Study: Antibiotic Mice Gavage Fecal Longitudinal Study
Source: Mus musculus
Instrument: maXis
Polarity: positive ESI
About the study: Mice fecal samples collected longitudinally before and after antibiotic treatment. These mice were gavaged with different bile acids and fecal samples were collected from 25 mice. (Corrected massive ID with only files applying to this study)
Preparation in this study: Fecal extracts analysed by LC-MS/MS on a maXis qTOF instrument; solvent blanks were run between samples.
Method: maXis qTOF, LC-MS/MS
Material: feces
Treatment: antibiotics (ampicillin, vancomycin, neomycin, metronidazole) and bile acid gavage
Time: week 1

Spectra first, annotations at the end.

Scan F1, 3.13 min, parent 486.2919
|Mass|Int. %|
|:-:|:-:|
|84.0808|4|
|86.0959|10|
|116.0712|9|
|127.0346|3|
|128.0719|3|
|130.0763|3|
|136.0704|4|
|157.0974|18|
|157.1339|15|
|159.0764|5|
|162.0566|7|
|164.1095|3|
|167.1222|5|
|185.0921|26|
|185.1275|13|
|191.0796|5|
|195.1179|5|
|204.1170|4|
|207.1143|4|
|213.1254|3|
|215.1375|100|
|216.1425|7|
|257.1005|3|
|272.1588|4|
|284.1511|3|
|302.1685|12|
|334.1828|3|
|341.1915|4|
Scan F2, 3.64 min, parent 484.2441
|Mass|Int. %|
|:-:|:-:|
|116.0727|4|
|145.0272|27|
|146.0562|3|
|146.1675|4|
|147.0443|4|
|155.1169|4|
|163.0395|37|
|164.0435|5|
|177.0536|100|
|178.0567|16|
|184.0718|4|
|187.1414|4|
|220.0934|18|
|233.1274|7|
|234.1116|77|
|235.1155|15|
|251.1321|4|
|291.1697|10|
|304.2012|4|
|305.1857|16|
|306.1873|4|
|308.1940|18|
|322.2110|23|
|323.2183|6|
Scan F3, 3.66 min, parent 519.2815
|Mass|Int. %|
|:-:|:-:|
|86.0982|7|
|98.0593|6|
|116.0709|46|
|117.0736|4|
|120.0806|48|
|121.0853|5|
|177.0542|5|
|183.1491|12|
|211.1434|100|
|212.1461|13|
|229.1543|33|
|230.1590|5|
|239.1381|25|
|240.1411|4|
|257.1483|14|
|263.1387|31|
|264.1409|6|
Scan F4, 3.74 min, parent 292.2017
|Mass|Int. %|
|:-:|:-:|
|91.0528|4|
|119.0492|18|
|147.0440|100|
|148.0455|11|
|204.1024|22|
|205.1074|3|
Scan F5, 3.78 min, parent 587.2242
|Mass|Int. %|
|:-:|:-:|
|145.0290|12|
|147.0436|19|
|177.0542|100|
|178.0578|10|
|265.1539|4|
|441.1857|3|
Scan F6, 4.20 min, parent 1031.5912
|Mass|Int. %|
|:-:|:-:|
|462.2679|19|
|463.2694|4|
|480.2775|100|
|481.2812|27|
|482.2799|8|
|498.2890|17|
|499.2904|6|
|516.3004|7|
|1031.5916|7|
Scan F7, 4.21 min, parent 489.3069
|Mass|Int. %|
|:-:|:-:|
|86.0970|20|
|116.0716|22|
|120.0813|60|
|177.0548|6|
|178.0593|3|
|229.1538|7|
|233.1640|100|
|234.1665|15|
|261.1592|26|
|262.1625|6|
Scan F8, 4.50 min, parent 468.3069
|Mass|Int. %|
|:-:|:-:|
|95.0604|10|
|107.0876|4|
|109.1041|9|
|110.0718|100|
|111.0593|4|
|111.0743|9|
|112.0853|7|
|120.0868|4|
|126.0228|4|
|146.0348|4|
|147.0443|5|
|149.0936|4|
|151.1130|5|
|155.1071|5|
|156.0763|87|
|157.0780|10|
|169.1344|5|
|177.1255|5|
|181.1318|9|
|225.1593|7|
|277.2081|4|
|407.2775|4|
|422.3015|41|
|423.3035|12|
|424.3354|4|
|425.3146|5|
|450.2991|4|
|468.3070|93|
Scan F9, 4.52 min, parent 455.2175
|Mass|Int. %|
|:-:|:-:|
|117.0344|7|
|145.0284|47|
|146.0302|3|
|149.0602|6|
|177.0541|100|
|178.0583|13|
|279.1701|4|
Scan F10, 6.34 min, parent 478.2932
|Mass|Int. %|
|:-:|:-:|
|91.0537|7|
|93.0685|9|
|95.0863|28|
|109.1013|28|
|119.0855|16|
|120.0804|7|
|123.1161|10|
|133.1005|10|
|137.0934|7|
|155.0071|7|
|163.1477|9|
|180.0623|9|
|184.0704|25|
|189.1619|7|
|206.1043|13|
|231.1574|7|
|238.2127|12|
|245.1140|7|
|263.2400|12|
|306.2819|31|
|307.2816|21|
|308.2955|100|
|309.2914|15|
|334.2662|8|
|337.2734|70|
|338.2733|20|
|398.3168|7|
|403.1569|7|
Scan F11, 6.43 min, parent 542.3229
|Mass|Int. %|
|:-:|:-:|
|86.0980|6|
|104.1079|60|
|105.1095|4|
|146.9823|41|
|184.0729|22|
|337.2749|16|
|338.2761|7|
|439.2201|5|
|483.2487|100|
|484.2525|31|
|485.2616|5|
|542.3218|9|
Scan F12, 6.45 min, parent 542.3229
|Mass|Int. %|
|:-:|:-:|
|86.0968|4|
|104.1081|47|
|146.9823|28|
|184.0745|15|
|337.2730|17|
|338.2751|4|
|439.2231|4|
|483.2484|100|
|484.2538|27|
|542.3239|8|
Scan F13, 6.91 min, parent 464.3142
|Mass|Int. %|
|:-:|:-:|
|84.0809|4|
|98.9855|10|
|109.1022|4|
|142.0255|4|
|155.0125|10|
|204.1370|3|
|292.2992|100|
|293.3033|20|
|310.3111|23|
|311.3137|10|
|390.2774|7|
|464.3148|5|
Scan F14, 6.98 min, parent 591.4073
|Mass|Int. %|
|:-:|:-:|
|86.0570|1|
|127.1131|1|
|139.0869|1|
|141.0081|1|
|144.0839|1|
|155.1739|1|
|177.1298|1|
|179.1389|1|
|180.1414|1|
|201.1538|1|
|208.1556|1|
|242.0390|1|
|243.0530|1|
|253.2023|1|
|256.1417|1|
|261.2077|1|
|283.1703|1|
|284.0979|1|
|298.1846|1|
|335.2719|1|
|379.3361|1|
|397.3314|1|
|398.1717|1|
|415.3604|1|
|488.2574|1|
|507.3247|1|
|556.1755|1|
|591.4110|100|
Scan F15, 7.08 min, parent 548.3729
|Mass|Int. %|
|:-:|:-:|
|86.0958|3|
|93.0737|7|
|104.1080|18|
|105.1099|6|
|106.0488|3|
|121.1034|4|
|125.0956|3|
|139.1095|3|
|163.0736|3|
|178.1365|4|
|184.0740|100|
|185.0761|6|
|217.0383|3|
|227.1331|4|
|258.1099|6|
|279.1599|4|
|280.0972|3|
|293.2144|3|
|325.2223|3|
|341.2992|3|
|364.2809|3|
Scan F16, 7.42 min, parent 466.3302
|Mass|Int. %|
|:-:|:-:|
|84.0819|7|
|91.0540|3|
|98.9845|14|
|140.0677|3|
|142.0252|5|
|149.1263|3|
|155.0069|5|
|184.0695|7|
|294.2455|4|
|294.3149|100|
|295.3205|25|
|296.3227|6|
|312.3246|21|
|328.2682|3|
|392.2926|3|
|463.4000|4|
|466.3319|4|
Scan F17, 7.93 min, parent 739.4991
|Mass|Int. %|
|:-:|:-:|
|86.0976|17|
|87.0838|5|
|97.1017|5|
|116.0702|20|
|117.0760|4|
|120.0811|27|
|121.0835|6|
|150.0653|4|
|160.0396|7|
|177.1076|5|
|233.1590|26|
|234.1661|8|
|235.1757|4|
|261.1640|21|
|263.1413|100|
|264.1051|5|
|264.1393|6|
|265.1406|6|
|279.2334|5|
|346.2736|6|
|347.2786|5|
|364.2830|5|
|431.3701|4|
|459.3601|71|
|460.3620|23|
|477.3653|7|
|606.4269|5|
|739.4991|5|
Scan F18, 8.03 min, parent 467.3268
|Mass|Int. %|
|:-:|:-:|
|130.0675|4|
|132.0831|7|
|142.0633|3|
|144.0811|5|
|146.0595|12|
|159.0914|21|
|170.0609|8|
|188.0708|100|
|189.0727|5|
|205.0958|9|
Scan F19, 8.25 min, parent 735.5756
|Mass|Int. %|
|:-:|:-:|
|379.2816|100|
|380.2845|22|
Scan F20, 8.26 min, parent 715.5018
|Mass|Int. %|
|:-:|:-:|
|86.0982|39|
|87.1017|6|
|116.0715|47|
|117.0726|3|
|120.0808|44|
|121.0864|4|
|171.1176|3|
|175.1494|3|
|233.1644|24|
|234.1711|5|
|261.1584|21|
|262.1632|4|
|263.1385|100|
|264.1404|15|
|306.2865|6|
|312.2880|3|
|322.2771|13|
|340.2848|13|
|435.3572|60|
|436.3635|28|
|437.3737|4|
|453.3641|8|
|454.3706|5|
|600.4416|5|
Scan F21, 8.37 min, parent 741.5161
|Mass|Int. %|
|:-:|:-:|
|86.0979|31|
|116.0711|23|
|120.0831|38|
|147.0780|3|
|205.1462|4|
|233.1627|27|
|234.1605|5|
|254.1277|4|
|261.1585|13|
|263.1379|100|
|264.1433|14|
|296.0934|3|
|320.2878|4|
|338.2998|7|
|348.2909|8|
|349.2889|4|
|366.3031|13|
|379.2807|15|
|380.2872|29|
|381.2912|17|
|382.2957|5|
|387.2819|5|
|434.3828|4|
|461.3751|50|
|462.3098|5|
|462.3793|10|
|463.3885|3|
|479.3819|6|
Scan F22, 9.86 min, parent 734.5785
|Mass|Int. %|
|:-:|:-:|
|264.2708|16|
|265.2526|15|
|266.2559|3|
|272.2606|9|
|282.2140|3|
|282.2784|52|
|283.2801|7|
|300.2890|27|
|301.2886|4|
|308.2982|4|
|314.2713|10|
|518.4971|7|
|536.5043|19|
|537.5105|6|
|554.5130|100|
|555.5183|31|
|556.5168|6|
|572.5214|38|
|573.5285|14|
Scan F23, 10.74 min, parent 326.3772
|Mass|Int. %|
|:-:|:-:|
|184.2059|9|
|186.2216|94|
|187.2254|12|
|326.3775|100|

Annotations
F1 (486.2919): C22H40N5O7+; most likely C22H39N5O7 as [M+H]+. No structure assigned.
Fragment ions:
- 84.0808 = C5H10N+
- 86.0959 = C5H12N+
- 116.0712 = C5H10NO2+
- 157.0974 = C7H13N2O2+
- 157.1339 = C8H17N2O+
- 159.0764 = C6H11N2O3+
- 185.0921 = C8H13N2O3+
- 185.1275 = C9H17N2O2+
Ranked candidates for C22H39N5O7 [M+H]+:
- CC(C)CC(N)C(=O)NC(C)C(=O)NC(CO)C(=O)N1CCCC1C(=O)NC(C(=O)O)C(C)C (in silico): 0.09
- CC(C)CC(NC(=O)C(C)N)C(=O)NC(CO)C(=O)N1CCCC1C(=O)NC(C(=O)O)C(C)C (in silico): 0.03
- something else: 0.88
F2 (484.2441): Ion formula C26H34N3O6+; adduct and structure open.
Fragment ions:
- 155.1169 = C8H15N2O+
- 163.0395 = C9H7O3+
- 177.0536 = C10H9O3+
- 220.0934 = C7H14N3O5+
- 233.1274 = C13H17N2O2+
- 234.1116 = C13H16NO3+
- 291.1697 = C16H23N2O3+
- 304.2012 = C17H26N3O2+
- 305.1857 = C17H25N2O3+
- 322.2110 = C17H28N3O3+
F3 (519.2815): Ion formula C26H39N4O7+; adduct and structure open.
Fragment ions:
- 98.0593 = C5H8NO+
- 116.0709 = C5H10NO2+
- 120.0806 = C8H10N+
- 177.0542 = C10H9O3+
- 183.1491 = C10H19N2O+
- 211.1434 = C11H19N2O2+
- 229.1543 = C11H21N2O3+
- 239.1381 = C12H19N2O3+
- 257.1483 = C12H21N2O4+
- 263.1387 = C14H19N2O3+
F4 (292.2017): C16H26N3O2+; most likely C16H25N3O2 as [M+H]+. No structure assigned.
Fragment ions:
- 119.0492 = C8H7O+
- 147.0440 = C9H7O2+
- 204.1024 = C12H14NO2+ (C4H12N2 lost)
Ranked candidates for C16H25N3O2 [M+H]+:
- p-Coumaroyl spermidine, NCCCNCCCCNC(=O)C=Cc1ccc(O)cc1: 0.18
- NCCCCNCCCNC(=O)C=Cc1ccc(O)cc1 (in silico): 0.16
- something else: 0.66
F5 (587.2242): C29H35N2O11+; most likely C29H34N2O11 as [M+H]+. No structure assigned.
Fragment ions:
- 145.0290 = C9H5O2+
- 147.0436 = C9H7O2+
- 177.0542 = C10H9O3+
- 265.1539 = C14H21N2O3+
F6 (1031.5912): Ion formula C52H91N2O14S2+; adduct and structure open.
Fragment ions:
- 480.2775 = C26H42NO5S+
- 1031.5916 = C52H91N2O14S2+ (precursor)
Ranked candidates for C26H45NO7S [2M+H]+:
- taurohyocholic acid, CC(CCC(=O)NCCS(=O)(=O)O)C1CCC2C3C(O)C(O)C4CC(O)CCC4(C)C3CCC12C: 0.30
- something else: 0.70
F7 (489.3069): Ion formula C26H41N4O5+; adduct and structure open.
Fragment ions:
- 86.0970 = C5H12N+
- 120.0813 = C8H10N+
- 177.0548 = C10H9O3+
- 229.1538 = C11H21N2O3+
- 233.1640 = C14H21N2O+
- 261.1592 = C15H21N2O2+
F8 (468.3069): Ion formula C24H42N3O6+; adduct and structure open.
Fragment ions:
- 95.0604 = C5H7N2+
- 110.0718 = C5H8N3+
- 146.0348 = C7H4N3O+
- 147.0443 = C9H7O2+
- 155.1071 = C9H15O2+
- 156.0763 = C6H10N3O2+
- 225.1593 = C12H21N2O2+
- 422.3015 = C23H40N3O4+ (CH2O2 lost)
- 468.3070 = C24H42N3O6+ (precursor)
Ranked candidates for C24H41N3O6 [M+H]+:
- O=C(O)CCCCCCCCCCCCCCCC(O)C(=O)NC(Cc1cnc[nH]1)C(=O)O (in silico): 0.10
- CCCCCCCCC1OOC(CCCCCCCC(=O)NC(Cc2cnc[nH]2)C(=O)O)O1 (in silico): 0.05
- something else: 0.85
F9 (455.2175): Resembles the [M+H]+ spectrum of Diferuloyl putrescine (COc1cc(C=CC(=O)NCCCCNC(=O)C=Cc2ccc(O)c(OC)c2)ccc1O, m/z 441.2020); the precursor differs by +CH2. Ion C25H31N2O6+, neutral C25H30N2O6. Likely change: one more CH2 (methylated form or homolog). Treat the relationship as a lead only.
Fragment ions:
- 145.0284 = C9H5O2+
- 149.0602 = C9H9O2+
- 177.0541 = C10H9O3+
- 279.1701 = C15H23N2O3+
F10 (478.2932): Ion formula C23H45NO7P+; adduct and structure open.
Fragment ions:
- 91.0537 = C7H7+
- 95.0863 = C7H11+
- 109.1013 = C8H13+
- 119.0855 = C9H11+
- 120.0804 = C8H10N+
- 123.1161 = C9H15+
- 133.1005 = C10H13+
- 163.1477 = C12H19+
- 245.1140 = C8H22O6P+
- 308.2955 = C20H38NO+
- 337.2734 = C21H37O3+
F11 (542.3229): C26H50NNaO7P+; most likely C26H50NO7P as [M+Na]+. No structure assigned. Class: Glycerophospholipids.
Fragment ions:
- 104.1079 = C5H14NO+
- 146.9823 = C2H5NaO4P+
- 337.2749 = C21H37O3+
- 439.2201 = C21H37NaO6P+
- 483.2487 = C23H41NaO7P+ (C3H9N lost)
- 485.2616 = C23H43NaO7P+ (C3H7N lost)
- 542.3218 = C26H50NNaO7P+ (precursor)
F12 (542.3229): C26H50NNaO7P+; most likely C26H50NO7P as [M+Na]+. No structure assigned.
Fragment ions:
- 146.9823 = C2H5NaO4P+
- 184.0745 = C12H10NO+
- 337.2730 = C21H37O3+
- 483.2484 = C23H41NaO7P+ (C3H9N lost)
- 542.3239 = C26H50NNaO7P+ (precursor)
F13 (464.3142): C23H47NO6P+; most likely C23H46NO6P as [M+H]+. No structure assigned.
Fragment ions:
- 84.0809 = C5H10N+
- 142.0255 = C2H9NO4P+
- 292.2992 = C20H38N+
- 310.3111 = C20H40NO+
- 390.2774 = C20H41NO4P+ (C3H6O2 lost)
- 464.3148 = C23H47NO6P+ (precursor)
Ranked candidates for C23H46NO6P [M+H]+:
- CCCCCC=CCC=CCCCCCCCCNCCOP(=O)(O)OCC(O)CO (in silico): 0.14
- something else: 0.86
F14 (591.4073): No annotation.
F15 (548.3729): LPC 20:2, C28H54NO7P, [M+H]+; lysophosphatidylcholine by its class-specific fragments.
Fragment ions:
- 184.0740 = C5H15NO4P+
- 258.1099 = C8H21NO6P+
F16 (466.3302): C23H49NO6P+; most likely C23H48NO6P as [M+H]+. No structure assigned.
Fragment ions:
- 98.9845 = H4O4P+
- 294.3149 = C20H40N+
- 312.3246 = C20H42NO+
- 466.3319 = C23H49NO6P+ (precursor)
Ranked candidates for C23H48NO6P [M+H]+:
- CCCCCCCCC=CCCCCCCCCNCCOP(=O)(O)OCC(O)CO (in silico): 0.09
- something else: 0.91
F17 (739.4991): C42H67N4O7+; most likely C42H66N4O7 as [M+H]+. No structure assigned.
Fragment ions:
- 97.1017 = C7H13+
- 116.0702 = C5H10NO2+
- 120.0811 = C8H10N+
- 150.0653 = C7H8N3O+
- 160.0396 = C9H6NO2+
- 235.1757 = C9H23N4O3+
- 261.1640 = C20H21+
- 263.1413 = C17H17N3+•
- 346.2736 = C22H36NO2+
- 347.2786 = C19H39O5+
- 477.3653 = C23H49N4O6+
- 606.4269 = C37H56N3O4+
- 739.4991 = C42H67N4O7+ (precursor)
F18 (467.3268): C29H42N2O3, seen as [M+H]+: FA 18:2 amide of tryptophan. Double-bond position and branching are not determined.
Fragment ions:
- 144.0811 = C10H10N+
- 146.0595 = C9H8NO+
- 159.0914 = C10H11N2+
- 188.0708 = C11H10NO2+
F19 (735.5756): Ion formula C42H80NaO8+; adduct and structure open.
Fragment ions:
- 379.2816 = C21H40NaO4+
F20 (715.5018): C40H67N4O7+; most likely C40H66N4O7 as [M+H]+. No structure assigned.
Fragment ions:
- 116.0715 = C5H10NO2+
- 120.0808 = C8H10N+
- 233.1644 = C14H21N2O+
- 263.1385 = C14H19N2O3+
- 340.2848 = C20H38NO3+
- 435.3572 = C26H47N2O3+
- 437.3737 = C26H49N2O3+
- 453.3641 = C21H49N4O6+
F21 (741.5161): C42H69N4O7+; most likely C42H68N4O7 as [M+H]+. No structure assigned.
Fragment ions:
- 116.0711 = C5H10NO2+
- 234.1605 = C13H20N3O+
- 254.1277 = C15H16N3O+
- 261.1585 = C15H21N2O2+
- 263.1379 = C14H19N2O3+
- 348.2909 = C22H38NO2+
- 349.2889 = C26H37+
- 366.3031 = C25H38N2+•
- 379.2807 = C18H39N2O6+
- 381.2912 = C25H37N2O+
- 461.3751 = C28H49N2O3+
- 462.3098 = C29H40N3O2+
F22 (734.5785): C40H80NO10+; most likely C40H79NO10 as [M+H]+. No structure assigned.
Fragment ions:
- 265.2526 = C18H33O+
- 282.2784 = C18H36NO+
- 300.2890 = C18H38NO2+
- 536.5043 = C34H66NO3+
- 554.5130 = C34H68NO4+
F23 (326.3772): Didecyl-dimethylammonium, CCCCCCCCCC[N+](C)(C)CCCCCCCCCC or a close isomer (C22H48N, [M]+).
Fragment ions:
- 184.2059 = C12H26N+
- 186.2216 = C12H28N+
- 326.3775 = C22H48N+ (precursor)
Ranked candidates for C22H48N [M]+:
- Didecyl-dimethylammonium, CCCCCCCCCC[N+](C)(C)CCCCCCCCCC: 0.96
- something else: 0.04
